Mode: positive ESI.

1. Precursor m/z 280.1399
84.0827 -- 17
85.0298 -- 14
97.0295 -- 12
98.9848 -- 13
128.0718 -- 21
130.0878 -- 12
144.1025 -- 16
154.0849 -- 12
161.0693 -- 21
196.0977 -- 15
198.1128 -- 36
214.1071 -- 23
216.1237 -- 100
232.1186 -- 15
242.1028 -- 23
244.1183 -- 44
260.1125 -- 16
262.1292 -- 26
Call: Ion C11H22NO7+, likely [M+H]+ of C11H21NO7; structure open. (p = 0.95). Retention 18 s.
Structure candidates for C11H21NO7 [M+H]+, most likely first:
- CC(C)C(NCC(=O)C(O)C(O)C(O)CO)C(=O)O (0.22)
- N-(1-Deoxy-1-fructosyl)valine, CC(C)C(NCC1(O)OC(CO)C(O)C1O)C(=O)O (0.20)
- N-(1-deoxy-fructopyranos-1-yl)-valine betaine, CC(C)C(NCC1(O)OCC(O)C(O)C1O)C(=O)O (0.19)
- CC(C)C(NC(C=O)C(O)C(O)C(O)CO)C(=O)O (0.08)
- not listed (0.31)
Peak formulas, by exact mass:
- 262.1292: C11H20NO6+ (H2O lost)
- 244.1183: C11H18NO5+ (2 H2O lost)
- 232.1186: C10H18NO5+ (CH4O2 lost)
- 216.1237: C10H18NO4+ (CH2O2 + H2O lost)
- 214.1071: C10H16NO4+ (CH6O3 lost)
- 198.1128: C10H16NO3+ (CH6O4 lost)
- 196.0977: C10H14NO3+ (CH8O4 lost)
- 144.1025: C7H14NO2+
- 130.0878: C6H12NO2+
- 128.0718: C6H10NO2+
- 97.0295: C5H5O2+
- 85.0298: C4H5O2+

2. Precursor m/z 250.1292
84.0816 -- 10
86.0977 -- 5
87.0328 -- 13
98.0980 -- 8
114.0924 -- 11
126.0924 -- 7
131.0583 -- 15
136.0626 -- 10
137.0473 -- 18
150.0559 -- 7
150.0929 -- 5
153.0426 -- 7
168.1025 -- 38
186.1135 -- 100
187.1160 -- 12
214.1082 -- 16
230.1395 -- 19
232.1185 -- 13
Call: Ion C10H20NO6+, likely [M+H]+ of C10H19NO6; structure open. (p = 0.95). Retention 19 s.
Peak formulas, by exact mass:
- 232.1185: C10H18NO5+ (H2O lost)
- 214.1082: C10H16NO4+ (2 H2O lost)
- 186.1135: C9H16NO3+ (CH2O2 + H2O lost)
- 168.1025: C9H14NO2+ (CH6O4 lost)
- 150.0929: C9H12NO+
- 150.0559: C8H8NO2+
- 126.0924: C7H12NO+
- 114.0924: C6H12NO+
- 98.0980: C6H12N+
- 86.0977: C5H12N+
- 84.0816: C5H10N+

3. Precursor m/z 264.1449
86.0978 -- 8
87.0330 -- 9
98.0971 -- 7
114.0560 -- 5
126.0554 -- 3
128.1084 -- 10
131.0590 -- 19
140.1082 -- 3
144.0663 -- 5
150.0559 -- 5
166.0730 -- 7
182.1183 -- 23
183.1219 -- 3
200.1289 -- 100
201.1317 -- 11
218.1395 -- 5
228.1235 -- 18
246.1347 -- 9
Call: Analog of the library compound (CC(C)(C)C(N)C(=O)OCC(=O)C(O)C(O)C(O)CO); mass difference -30.0106, -CH2O. Ion C11H22NO6+, neutral C11H21NO6. The formula is firmer than the structure. Retention 22 s.
Peak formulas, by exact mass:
- 246.1347: C11H20NO5+ (H2O lost)
- 228.1235: C11H18NO4+ (2 H2O lost)
- 218.1395: C10H20NO4+ (CH2O2 lost)
- 200.1289: C10H18NO3+ (CH2O2 + H2O lost)
- 182.1183: C10H16NO2+ (CH6O4 lost)
- 140.1082: C8H14NO+
- 128.1084: C7H14NO+
- 126.0554: C6H8NO2+
- 98.0971: C6H12N+
- 86.0978: C5H12N+

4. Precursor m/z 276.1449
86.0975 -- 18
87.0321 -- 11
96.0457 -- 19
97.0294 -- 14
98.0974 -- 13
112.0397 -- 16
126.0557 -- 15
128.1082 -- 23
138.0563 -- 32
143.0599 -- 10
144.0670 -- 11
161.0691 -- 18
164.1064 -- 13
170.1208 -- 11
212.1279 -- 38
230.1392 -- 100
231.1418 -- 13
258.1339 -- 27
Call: Composition C12H22NO6+; not identified further. (p = 1.00). Retention 23 s.
Peak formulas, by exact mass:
- 258.1339: C12H20NO5+ (H2O lost)
- 230.1392: C11H20NO4+ (CH2O2 lost)
- 212.1279: C11H18NO3+ (CH2O2 + H2O lost)
- 144.0670: C6H10NO3+
- 138.0563: C7H8NO2+
- 128.1082: C7H14NO+
- 126.0557: C6H8NO2+
- 112.0397: C5H6NO2+
- 98.0974: C6H12N+
- 97.0294: C5H5O2+
- 96.0457: C5H6NO+
- 86.0975: C5H12N+

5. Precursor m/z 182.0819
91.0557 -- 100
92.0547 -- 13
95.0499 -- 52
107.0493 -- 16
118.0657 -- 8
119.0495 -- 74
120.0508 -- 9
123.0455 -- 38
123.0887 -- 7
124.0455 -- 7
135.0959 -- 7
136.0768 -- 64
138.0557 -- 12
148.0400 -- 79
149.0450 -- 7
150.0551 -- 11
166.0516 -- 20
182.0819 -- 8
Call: C9H11NO3, [M+H]+: Tyrosine or an isomer (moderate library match). c1cc(CC(N)C(=O)O)ccc1O. Retention 23 s.
Peak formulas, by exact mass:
- 182.0819: C9H12NO3+ (precursor)
- 136.0768: C8H10NO+ (CH2O2 lost)
- 123.0455: C7H7O2+ (C2H5NO lost)
- 119.0495: C8H7O+ (CH5NO2 lost)
- 107.0493: C7H7O+ (C2H5NO2 lost)
- 95.0499: C6H7O+ (C3H5NO2 lost)
- 91.0557: C7H7+ (C2H5NO3 lost)

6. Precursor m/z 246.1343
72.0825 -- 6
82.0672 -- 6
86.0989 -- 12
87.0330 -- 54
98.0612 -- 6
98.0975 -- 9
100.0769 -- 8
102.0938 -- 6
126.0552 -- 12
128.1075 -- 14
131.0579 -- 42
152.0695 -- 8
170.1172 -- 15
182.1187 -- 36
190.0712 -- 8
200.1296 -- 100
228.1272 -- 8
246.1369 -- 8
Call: Composition C11H20NO5+; not identified further. (p = 0.99). Retention 25 s.
Structure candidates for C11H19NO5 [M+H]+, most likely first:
- CC(C)CC(C(=O)O)N1CC(O)CC1C(=O)O (0.11)
- not listed (0.89)
Peak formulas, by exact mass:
- 246.1369: C11H20NO5+ (precursor)
- 200.1296: C10H18NO3+ (CH2O2 lost)
- 190.0712: C7H12NO5+ (C4H8 lost)
- 182.1187: C10H16NO2+ (CH2O2 + H2O lost)
- 128.1075: C7H14NO+
- 126.0552: C6H8NO2+
- 100.0769: C5H10NO+
- 98.0975: C6H12N+
- 98.0612: C5H8NO+

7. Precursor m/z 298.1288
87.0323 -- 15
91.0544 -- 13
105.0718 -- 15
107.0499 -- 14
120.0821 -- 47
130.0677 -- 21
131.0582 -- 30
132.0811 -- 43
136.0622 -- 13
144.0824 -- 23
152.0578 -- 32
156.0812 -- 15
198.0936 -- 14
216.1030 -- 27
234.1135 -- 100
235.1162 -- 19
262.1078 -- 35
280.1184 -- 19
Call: Ion C14H20NO6+, likely [M+H]+ of C14H19NO6; structure open. (p = 0.96). Retention 34 s.
Structure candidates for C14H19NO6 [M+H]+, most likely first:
- O=C(O)C(Cc1ccccc1)NCC1(O)OCC(O)C1O (0.28)
- O=CC(NC(Cc1ccccc1)C(=O)O)C(O)C(O)CO (in silico) (0.05)
- O=C(O)C(Cc1ccccc1)N=CC(O)C(O)C(O)CO (in silico) (0.03)
- not listed (0.64)
Peak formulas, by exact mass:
- 280.1184: C14H18NO5+ (H2O lost)
- 262.1078: C14H16NO4+ (2 H2O lost)
- 234.1135: C13H16NO3+ (CH2O2 + H2O lost)
- 216.1030: C13H14NO2+ (CH6O4 lost)
- 198.0936: C13H12NO+
- 156.0812: C11H10N+
- 144.0824: C10H10N+
- 136.0622: C4H10NO4+
- 132.0811: C9H10N+
- 120.0821: C8H10N+
- 107.0499: C7H7O+
- 91.0544: C7H7+

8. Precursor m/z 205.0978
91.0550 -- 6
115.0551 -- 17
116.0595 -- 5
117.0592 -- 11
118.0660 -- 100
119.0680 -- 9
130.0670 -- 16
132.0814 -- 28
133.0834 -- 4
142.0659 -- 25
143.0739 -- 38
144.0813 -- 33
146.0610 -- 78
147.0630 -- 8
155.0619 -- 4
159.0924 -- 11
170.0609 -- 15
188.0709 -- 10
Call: Level 2: Tryptophan | C11H12N2O2 | [M+H]+ | NC(Cc1c[nH]c2ccccc12)C(=O)O A positional isomer or stereoisomer could give the same spectrum. Retention 61 s.
Peak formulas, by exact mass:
- 188.0709: C11H10NO2+ (NH3 lost)
- 170.0609: C11H8NO+ (H2O + NH3 lost)
- 159.0924: C10H11N2+ tryptophan immonium
- 146.0610: C9H8NO+ (C2H5NO lost)
- 144.0813: C10H10N+ (CH3NO2 lost)
- 142.0659: C10H8N+ (CH5NO2 lost)
- 132.0814: C9H10N+ (C2H3NO2 lost)
- 130.0670: C9H8N+ indolylmethyl (quinolinium)
- 118.0660: C8H8N+ (C3H5NO2 lost)
- 115.0551: C9H7+ (C2H6N2O2 lost)
- 91.0550: C7H7+

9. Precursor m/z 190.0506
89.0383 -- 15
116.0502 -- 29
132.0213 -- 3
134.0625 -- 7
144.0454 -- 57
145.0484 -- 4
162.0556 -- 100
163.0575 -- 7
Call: Neutral formula C10H7NO3 ([M+H]+); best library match Kynurenic acid, SMILES O=C(O)c1cc(=O)c2ccccc2[nH]1. Ambiguous: 1-oxo-1,2-dihydroisoquinoline-3-carboxylic acid (O=C(O)c1cc2ccccc2c(=O)[nH]1) fits too. Retention 96 s.
Peak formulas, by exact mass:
- 162.0556: C9H8NO2+ (CO lost)
- 144.0454: C9H6NO+ (CH2O2 lost)
- 116.0502: C8H6N+ (C2H2O3 lost)
- 89.0383: C7H5+

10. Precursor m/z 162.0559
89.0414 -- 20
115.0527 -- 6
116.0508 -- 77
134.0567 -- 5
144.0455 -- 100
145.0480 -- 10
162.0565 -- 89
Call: Ion C9H8NO2+, likely [M+H]+ of C9H7NO2; structure open. (p = 0.99). Retention 165 s.
Structure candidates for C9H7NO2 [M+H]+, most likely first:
- 2,4-Quinolinediol, Oc1cc(O)c2ccccc2n1 (0.11)
- 2,8-Quinolinediol, O=c1ccc2cccc(O)c2[nH]1 (0.06)
- quinoline-2,6-diol, Oc1ccc2nc(O)ccc2c1 (0.04)
- 7-hydroxy-1H-quinolin-2-one, O=c1ccc2ccc(O)cc2[nH]1 (0.04)
- not listed (0.75)
Peak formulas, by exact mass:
- 162.0565: C9H8NO2+ (precursor)
- 144.0455: C9H6NO+ (H2O lost)
- 116.0508: C8H6N+ (CH2O2 lost)

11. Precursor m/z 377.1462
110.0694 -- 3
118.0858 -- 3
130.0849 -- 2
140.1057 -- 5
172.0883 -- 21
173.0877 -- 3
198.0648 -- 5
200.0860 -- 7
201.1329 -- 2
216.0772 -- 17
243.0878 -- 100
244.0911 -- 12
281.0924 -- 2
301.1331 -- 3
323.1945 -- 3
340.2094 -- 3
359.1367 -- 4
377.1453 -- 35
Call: C17H20N4O6, [M+H]+: Riboflavin or an isomer (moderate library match). Cc1cc2nc3c(O)nc(=O)nc-3n(CC(O)C(O)C(O)CO)c2cc1C. Retention 176 s.
Peak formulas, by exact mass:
- 377.1453: C17H21N4O6+ (precursor)
- 216.0772: C11H10N3O2+
- 172.0883: C10H10N3+

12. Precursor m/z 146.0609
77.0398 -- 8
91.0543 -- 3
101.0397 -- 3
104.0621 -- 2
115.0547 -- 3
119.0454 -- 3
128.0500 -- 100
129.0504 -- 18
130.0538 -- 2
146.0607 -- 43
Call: Composition C9H8NO+; not identified further. Likely class: Isoquinolines and derivatives. (p = 1.00). Retention 181 s.
Peak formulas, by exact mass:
- 146.0607: C9H8NO+ (precursor)
- 128.0500: C9H6N+ (H2O lost)
- 77.0398: C6H5+ (C3H3NO lost)

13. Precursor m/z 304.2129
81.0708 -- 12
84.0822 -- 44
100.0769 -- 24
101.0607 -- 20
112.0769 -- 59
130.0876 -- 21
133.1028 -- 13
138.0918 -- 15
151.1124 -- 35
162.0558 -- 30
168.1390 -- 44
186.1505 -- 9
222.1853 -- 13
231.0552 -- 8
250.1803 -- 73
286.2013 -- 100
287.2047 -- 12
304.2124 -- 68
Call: Ion C15H30NO5+, likely [M+H]+ of C15H29NO5; structure open. (p = 0.99). Retention 184 s.
Structure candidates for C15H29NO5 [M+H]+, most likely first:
- O=C(O)CCCCCCCC(O)CNCCCCC(=O)O (in silico) (0.11)
- not listed (0.89)
Peak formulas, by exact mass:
- 304.2124: C15H30NO5+ (precursor)
- 286.2013: C15H28NO4+ (H2O lost)
- 250.1803: C15H24NO2+ (3 H2O lost)
- 222.1853: C14H24NO+ (CH6O4 lost)
- 186.1505: C10H20NO2+
- 168.1390: C10H18NO+
- 151.1124: C10H15O+
- 138.0918: C8H12NO+
- 133.1028: C10H13+
- 130.0876: C6H12NO2+
- 112.0769: C6H10NO+
- 101.0607: C5H9O2+
- 100.0769: C5H10NO+
- 84.0822: C5H10N+
- 81.0708: C6H9+

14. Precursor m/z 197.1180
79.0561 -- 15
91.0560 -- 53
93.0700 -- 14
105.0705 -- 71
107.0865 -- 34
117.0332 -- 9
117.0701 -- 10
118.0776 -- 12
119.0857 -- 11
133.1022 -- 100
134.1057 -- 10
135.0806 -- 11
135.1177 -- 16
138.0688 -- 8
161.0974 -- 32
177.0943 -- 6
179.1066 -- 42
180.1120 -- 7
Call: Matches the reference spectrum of Loliolide. Formula C11H16O3, ion [M+H]+, structure CC1(C)CC(O)CC2(C)OC(=O)C=C12. Retention 198 s.
Peak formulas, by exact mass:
- 179.1066: C11H15O2+ (H2O lost)
- 161.0974: C11H13O+ (2 H2O lost)
- 135.1177: C10H15+ (CH2O3 lost)
- 135.0806: C9H11O+ (C2H6O2 lost)
- 133.1022: C10H13+ (CH2O2 + H2O lost)
- 119.0857: C9H11+ (C2H6O3 lost)
- 117.0701: C9H9+ (C2H8O3 lost)
- 107.0865: C8H11+ (C3H6O3 lost)
- 105.0705: C8H9+ (C3H8O3 lost)
- 93.0700: C7H9+
- 91.0560: C7H7+

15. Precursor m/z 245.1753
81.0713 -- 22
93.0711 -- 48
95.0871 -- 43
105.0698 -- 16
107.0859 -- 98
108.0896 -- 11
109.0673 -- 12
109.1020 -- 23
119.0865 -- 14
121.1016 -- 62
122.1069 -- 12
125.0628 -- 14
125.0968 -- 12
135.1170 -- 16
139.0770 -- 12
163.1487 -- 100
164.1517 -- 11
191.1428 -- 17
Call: Ion C13H25O4+, likely [M+H]+ of C13H24O4; structure open. Likely class: Prenol lipids. (p = 0.95). Retention 199 s.
Peak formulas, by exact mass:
- 191.1428: C13H19O+ (3 H2O lost)
- 163.1487: C12H19+ (CH6O4 lost)
- 135.1170: C10H15+
- 125.0968: C8H13O+
- 121.1016: C9H13+
- 119.0865: C9H11+
- 109.1020: C8H13+
- 107.0859: C8H11+
- 105.0698: C8H9+
- 95.0871: C7H11+
- 93.0711: C7H9+
- 81.0713: C6H9+

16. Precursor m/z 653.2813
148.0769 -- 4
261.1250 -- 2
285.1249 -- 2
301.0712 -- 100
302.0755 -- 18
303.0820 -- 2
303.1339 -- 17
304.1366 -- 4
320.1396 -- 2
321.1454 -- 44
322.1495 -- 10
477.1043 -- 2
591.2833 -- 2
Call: C36H40F3N2O6+ fits the precursor and fragments; [M+H]+ of C36H39F3N2O6. Structure not assigned. Retention 201 s.

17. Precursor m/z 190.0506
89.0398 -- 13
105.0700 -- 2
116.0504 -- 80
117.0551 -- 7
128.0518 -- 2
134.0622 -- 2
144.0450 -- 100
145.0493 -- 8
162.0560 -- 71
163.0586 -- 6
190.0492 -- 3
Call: Level 2: Kynurenic acid | C10H7NO3 | [M+H]+ | O=C(O)c1cc(=O)c2ccccc2[nH]1 Stereochemistry is not determined. Retention 205 s.
Peak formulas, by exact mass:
- 190.0492: C10H8NO3+ (precursor)
- 162.0560: C9H8NO2+ (CO lost)
- 144.0450: C9H6NO+ (CH2O2 lost)
- 116.0504: C8H6N+ (C2H2O3 lost)
- 89.0398: C7H5+

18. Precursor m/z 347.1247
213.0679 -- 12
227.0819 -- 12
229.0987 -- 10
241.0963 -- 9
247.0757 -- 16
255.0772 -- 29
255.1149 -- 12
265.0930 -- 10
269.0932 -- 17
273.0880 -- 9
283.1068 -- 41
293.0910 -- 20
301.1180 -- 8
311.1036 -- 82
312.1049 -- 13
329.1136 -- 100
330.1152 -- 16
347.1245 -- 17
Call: Ion C17H19N2O6+, likely [M+H]+ of C17H18N2O6; structure open. (p = 0.94). Retention 207 s.
Peak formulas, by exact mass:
- 347.1245: C17H19N2O6+ (precursor)
- 329.1136: C17H17N2O5+ (H2O lost)
- 311.1036: C17H15N2O4+ (2 H2O lost)
- 301.1180: C16H17N2O4+ (CH2O2 lost)
- 273.0880: C14H13N2O4+ (C3H6O2 lost)
- 269.0932: C15H13N2O3+ (C2H6O3 lost)
- 255.1149: C15H15N2O2+ (C2H4O4 lost)
- 255.0772: C14H11N2O3+ (C3H8O3 lost)
- 229.0987: C13H13N2O2+
- 227.0819: C13H11N2O2+
- 213.0679: C12H9N2O2+

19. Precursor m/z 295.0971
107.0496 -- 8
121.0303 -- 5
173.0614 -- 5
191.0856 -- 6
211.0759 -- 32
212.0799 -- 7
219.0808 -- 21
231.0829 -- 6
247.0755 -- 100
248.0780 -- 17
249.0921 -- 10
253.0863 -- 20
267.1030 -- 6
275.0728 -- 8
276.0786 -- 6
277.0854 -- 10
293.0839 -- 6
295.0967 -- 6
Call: Composition C18H15O4+; not identified further. (p = 0.99). Retention 210 s.
Peak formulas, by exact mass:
- 295.0967: C18H15O4+ (precursor)
- 277.0854: C18H13O3+ (H2O lost)
- 267.1030: C17H15O3+ (CO lost)
- 253.0863: C16H13O3+ (C2H2O lost)
- 249.0921: C17H13O2+ (CH2O2 lost)
- 247.0755: C17H11O2+ (CH4O2 lost)
- 231.0829: C17H11O+ (CH2O2 + H2O lost)
- 219.0808: C16H11O+ (C2H4O3 lost)
- 211.0759: C14H11O2+ (C4H4O2 lost)
- 191.0856: C15H11+
- 173.0614: C11H9O2+
- 121.0303: C7H5O2+
- 107.0496: C7H7O+

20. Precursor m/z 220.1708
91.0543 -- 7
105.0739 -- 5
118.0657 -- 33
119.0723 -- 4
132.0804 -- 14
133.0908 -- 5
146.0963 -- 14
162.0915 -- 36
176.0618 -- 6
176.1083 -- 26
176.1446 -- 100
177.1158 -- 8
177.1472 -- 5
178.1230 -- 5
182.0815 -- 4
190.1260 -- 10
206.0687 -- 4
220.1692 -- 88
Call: Ion C14H22NO+, likely [M+H]+ of C14H21NO; structure open. (p = 0.96). Retention 211 s.
Structure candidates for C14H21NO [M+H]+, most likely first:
- 4-(4-butylphenyl)morpholine, CCCCc1ccc(N2CCOCC2)cc1 (0.14)
- 4-[4-(2-methylpropyl)phenyl]morpholine, CC(C)Cc1ccc(N2CCOCC2)cc1 (0.05)
- 4-[3-(2-methylpropyl)phenyl]morpholine, CC(C)Cc1cccc(N2CCOCC2)c1 (0.04)
- not listed (0.77)
Peak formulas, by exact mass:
- 220.1692: C14H22NO+ (precursor)
- 178.1230: C11H16NO+ (C3H6 lost)
- 176.1446: C12H18N+ (C2H4O lost)
- 176.1083: C11H14NO+ (C3H8 lost)
- 162.0915: C10H12NO+ (C4H10 lost)
- 146.0963: C10H12N+ (C4H10O lost)
- 132.0804: C9H10N+ (C5H12O lost)
- 118.0657: C8H8N+
- 91.0543: C7H7+

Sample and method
Sample origin: Diceros bicornis
MS platform: maXis
Preparation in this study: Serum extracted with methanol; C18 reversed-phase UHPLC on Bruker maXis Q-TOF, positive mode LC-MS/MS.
Extract: methanol
Material: serum
Project: SD Zoo - Rhino serum - 2020
Accession: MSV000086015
